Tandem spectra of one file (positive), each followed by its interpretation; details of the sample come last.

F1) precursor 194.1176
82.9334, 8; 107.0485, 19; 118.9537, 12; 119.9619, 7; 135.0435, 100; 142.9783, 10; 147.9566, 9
Composition C11H16NO2+; not identified further. Retention 0.9 min.
Peaks:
135.0435 C8H7O2+ (C3H9N lost)
107.0485 C7H7O+ (C4H9NO lost)

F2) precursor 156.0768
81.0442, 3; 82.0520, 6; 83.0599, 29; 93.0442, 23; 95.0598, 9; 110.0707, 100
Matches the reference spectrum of histidine. Formula C6H9N3O2, ion [M+H]+, structure NC(Cc1c[nH]cn1)C(=O)O. Retention 1.5 min.
Peaks:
110.0707 C5H8N3+ histidine immonium
95.0598 C5H7N2+ (CH3NO2 lost)
93.0442 C5H5N2+ (CH5NO2 lost)
83.0599 C4H7N2+ from *Cc1c[nH]cn1

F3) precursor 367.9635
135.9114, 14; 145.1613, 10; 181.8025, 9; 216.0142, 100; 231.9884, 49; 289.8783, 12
Unassigned. Retention 1.6 min.

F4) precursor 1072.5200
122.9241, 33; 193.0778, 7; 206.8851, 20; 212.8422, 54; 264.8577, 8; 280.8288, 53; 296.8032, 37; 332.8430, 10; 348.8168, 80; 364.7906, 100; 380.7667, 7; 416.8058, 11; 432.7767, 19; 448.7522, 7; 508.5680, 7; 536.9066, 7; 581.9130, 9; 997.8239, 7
Unknown. Retention 1.6 min.

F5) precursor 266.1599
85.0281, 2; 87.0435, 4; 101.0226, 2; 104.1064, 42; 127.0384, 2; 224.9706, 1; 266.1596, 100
Composition C11H24NO6+; not identified further. Retention 1.6 min.
Peaks:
266.1596 C11H24NO6+ (precursor)
127.0384 C6H7O3+
104.1064 C5H14NO+
87.0435 C4H7O2+
85.0281 C4H5O2+

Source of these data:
Sample origin: Sorghum bicolor
Mass spectrometer: Orbitrap Fusion
Preparation in this study: Roots ground under dry ice, methanol-chloroform-water extraction, polar phase concentrated 5x; Acquity HSS T3 UPLC, water/acetonitrile with formic acid, Orbitrap Fusion, positive ESI, data-dependent HCD MS2.
Method: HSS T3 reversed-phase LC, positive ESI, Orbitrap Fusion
Strain: accession PI29
Material: root
Dataset: Sorghum Root Metabolomics
MassIVE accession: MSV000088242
